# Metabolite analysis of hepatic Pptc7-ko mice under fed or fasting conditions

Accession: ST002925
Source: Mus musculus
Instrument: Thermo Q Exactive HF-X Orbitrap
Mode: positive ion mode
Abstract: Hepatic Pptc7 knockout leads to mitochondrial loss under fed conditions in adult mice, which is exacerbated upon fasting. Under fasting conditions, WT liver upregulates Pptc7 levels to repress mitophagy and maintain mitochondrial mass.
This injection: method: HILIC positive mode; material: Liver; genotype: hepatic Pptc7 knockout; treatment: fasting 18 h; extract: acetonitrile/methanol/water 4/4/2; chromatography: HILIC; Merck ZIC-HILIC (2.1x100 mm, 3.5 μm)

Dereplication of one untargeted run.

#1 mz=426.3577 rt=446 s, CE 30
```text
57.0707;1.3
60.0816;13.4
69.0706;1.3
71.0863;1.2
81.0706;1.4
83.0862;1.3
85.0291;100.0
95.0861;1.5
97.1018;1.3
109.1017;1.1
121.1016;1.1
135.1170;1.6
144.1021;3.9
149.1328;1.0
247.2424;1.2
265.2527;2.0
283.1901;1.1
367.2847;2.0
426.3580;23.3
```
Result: The ion is C25H48NO4+. Likely class: Fatty Acyls.
Peak assignments: m/z 60.0816 C3H10N+ | m/z 85.0291 C4H5O2+ | m/z 426.3580 C25H48NO4+ (precursor)

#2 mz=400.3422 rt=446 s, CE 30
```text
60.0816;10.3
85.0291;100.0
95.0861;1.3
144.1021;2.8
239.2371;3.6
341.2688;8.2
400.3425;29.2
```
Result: The ion is C23H46NO4+.
Peak assignments: m/z 60.0816 C3H10N+ | m/z 85.0291 C4H5O2+ | m/z 400.3425 C23H46NO4+ (precursor)

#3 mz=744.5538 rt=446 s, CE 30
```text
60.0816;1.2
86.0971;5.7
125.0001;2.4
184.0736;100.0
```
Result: Ion C41H79NO8P+, likely [M+H]+ of C41H78NO8P; structure open.
Peak assignments: m/z 86.0971 C5H12N+ | m/z 184.0736 C5H15NO4P+

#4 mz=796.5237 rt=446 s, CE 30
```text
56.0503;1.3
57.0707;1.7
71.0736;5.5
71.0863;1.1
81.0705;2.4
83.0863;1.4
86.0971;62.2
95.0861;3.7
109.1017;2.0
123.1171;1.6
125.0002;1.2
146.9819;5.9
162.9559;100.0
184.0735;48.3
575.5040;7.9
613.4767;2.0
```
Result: [M+K]+ of PC 34:2, C42H80NO8P. Another ion of the same compound would help confirm this.
Peak assignments: m/z 86.0971 C5H12N+ | m/z 162.9559 C2H5KO4P+ | m/z 575.5040 C37H67O4+

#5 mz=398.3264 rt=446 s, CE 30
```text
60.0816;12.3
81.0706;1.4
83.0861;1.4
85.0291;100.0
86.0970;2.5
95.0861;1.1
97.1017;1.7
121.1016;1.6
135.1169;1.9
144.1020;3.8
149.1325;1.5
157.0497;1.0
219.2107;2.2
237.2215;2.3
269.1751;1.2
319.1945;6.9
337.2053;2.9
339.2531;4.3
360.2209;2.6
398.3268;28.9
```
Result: Level 3: CAR 16:1 | C23H43NO4 | [M+H]+.
Peak assignments: m/z 60.0816 C3H10N+ | m/z 85.0291 C4H5O2+ | m/z 398.3268 C23H44NO4+ (precursor)

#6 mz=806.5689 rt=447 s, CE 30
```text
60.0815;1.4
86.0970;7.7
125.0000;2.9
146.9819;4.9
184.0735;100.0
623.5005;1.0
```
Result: [M+H]+ of PC 38:6, C46H80NO8P.
Peak assignments: m/z 86.0970 C5H12N+ | m/z 184.0735 C5H15NO4P+

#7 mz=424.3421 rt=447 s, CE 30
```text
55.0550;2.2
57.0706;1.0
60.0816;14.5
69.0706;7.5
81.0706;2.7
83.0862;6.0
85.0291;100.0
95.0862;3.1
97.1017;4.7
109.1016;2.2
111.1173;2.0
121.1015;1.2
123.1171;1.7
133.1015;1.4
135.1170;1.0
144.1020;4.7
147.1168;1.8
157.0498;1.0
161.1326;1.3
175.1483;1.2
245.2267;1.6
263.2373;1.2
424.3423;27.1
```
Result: The ion is C25H46NO4+.
Peak assignments: m/z 60.0816 C3H10N+ | m/z 69.0706 C5H9+ | m/z 83.0862 C6H11+ | m/z 85.0291 C4H5O2+ | m/z 97.1017 C7H13+ | m/z 144.1020 C7H14NO2+ | m/z 424.3423 C25H46NO4+ (precursor)

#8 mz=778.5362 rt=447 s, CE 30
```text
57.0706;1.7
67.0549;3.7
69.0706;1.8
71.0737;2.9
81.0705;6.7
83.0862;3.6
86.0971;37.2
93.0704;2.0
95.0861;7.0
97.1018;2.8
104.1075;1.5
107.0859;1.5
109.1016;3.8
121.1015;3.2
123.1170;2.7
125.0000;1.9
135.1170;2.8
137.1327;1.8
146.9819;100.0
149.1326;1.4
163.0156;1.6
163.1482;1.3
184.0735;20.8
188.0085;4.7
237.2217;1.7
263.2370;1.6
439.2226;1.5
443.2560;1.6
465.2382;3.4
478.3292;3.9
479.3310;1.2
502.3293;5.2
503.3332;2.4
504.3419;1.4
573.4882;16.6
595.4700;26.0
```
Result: Ion C42H78NNaO8P+, likely [M+Na]+ of C42H78NO8P; structure open. Likely class: Glycerophospholipids.
Peak assignments: m/z 81.0705 C6H9+ | m/z 86.0971 C5H12N+ | m/z 95.0861 C7H11+ | m/z 146.9819 C2H5NaO4P+ | m/z 188.0085 C4H8NNaO4P+ | m/z 502.3293 C24H50NNaO6P+

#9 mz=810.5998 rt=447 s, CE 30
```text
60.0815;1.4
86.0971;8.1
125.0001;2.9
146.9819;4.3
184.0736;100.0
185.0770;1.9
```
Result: Ion C46H85NO8P+, likely [M+H]+ of C46H84NO8P; structure open.
Peak assignments: m/z 86.0971 C5H12N+ | m/z 184.0736 C5H15NO4P+

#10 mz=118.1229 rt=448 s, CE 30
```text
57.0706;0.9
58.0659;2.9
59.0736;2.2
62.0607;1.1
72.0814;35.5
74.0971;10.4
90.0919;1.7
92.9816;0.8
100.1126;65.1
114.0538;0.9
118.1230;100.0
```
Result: [M+H]+ of C6H15NO: N,N-Diethylethanolamine, CCN(CC)CCO, or an isomer much like it. Likely class: Organonitrogen compounds.
Peak assignments: m/z 58.0659 C3H8N+ (loss of C3H8O) | m/z 72.0814 C4H10N+ (loss of C2H6O) | m/z 74.0971 C4H12N+ (loss of C2H4O) | m/z 100.1126 C6H14N+ (loss of H2O) | m/z 118.1230 C6H16NO+ (precursor)
Chance of each structure for C6H15NO [M+H]+: N,N-Diethylethanolamine, CCN(CC)CCO: 45% | other: 55%

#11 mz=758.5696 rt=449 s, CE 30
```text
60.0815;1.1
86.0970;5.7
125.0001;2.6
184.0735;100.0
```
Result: [M+H]+ of PC 34:2, C42H80NO8P.
Peak assignments: m/z 86.0970 C5H12N+ | m/z 184.0735 C5H15NO4P+

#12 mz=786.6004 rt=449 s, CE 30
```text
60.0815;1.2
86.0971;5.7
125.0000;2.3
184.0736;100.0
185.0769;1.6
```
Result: [M+H]+ of PC 36:2, C44H84NO8P (rule-based lipid annotation).
Peak assignments: m/z 86.0971 C5H12N+ | m/z 184.0736 C5H15NO4P+

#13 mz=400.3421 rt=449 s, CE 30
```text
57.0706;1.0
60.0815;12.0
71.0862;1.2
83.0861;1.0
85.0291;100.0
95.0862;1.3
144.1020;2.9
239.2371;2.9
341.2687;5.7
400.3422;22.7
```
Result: The ion is C23H46NO4+.
Peak assignments: m/z 60.0815 C3H10N+ | m/z 85.0291 C4H5O2+ | m/z 400.3422 C23H46NO4+ (precursor)

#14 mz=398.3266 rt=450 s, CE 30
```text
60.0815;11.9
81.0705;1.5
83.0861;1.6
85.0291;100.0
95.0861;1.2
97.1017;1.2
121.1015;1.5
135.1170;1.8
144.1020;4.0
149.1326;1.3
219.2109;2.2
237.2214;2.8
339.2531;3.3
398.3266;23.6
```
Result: The ion is C23H44NO4+.
Peak assignments: m/z 60.0815 C3H10N+ | m/z 85.0291 C4H5O2+ | m/z 144.1020 C7H14NO2+ | m/z 398.3266 C23H44NO4+ (precursor)

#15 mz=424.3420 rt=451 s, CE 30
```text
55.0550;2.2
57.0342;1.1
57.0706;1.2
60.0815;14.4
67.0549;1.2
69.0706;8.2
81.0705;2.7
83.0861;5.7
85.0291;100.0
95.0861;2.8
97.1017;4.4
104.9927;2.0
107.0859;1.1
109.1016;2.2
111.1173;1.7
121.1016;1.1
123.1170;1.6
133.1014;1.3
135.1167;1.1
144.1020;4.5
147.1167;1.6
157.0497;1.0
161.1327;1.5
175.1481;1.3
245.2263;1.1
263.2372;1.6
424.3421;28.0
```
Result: The ion is C25H46NO4+. Likely class: Fatty Acyls.
Peak assignments: m/z 60.0815 C3H10N+ | m/z 69.0706 C5H9+ | m/z 83.0861 C6H11+ | m/z 85.0291 C4H5O2+ | m/z 97.1017 C7H13+ | m/z 144.1020 C7H14NO2+ | m/z 424.3421 C25H46NO4+ (precursor)

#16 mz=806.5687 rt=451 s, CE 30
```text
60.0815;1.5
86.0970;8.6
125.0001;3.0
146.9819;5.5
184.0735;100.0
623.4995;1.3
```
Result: [M+H]+ of PC 38:6, C46H80NO8P.
Peak assignments: m/z 86.0970 C5H12N+ | m/z 184.0735 C5H15NO4P+

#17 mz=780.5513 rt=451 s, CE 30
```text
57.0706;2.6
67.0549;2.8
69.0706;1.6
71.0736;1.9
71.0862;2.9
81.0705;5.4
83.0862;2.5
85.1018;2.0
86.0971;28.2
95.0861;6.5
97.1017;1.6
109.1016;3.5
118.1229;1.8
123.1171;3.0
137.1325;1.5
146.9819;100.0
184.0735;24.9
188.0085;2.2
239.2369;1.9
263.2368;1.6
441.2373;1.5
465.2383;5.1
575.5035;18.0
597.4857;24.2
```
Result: Ion C42H80NNaO8P+, likely [M+Na]+ of C42H80NO8P; structure open.
Peak assignments: m/z 81.0705 C6H9+ | m/z 86.0971 C5H12N+ | m/z 95.0861 C7H11+ | m/z 146.9819 C2H5NaO4P+ | m/z 465.2383 C23H39NaO6P+ | m/z 575.5035 C35H68NaO4+

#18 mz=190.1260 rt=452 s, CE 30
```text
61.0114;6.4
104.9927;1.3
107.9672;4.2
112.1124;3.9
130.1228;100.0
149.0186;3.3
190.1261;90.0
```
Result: Ion C9H20NOS+, likely [M+H]+ of C9H19NOS; structure open.
Peak assignments: m/z 61.0114 C2H5S+ | m/z 130.1228 C7H16NO+ (loss of C2H4S) | m/z 190.1261 C9H20NOS+ (precursor)
Chance of each structure for C9H19NOS [M+H]+: N-(2-sulfanylethyl)heptanamide, CCCCCCC(=O)NCCS: 5% | CC(=O)CCCCCNCCS (in silico): 5% | other: 90%
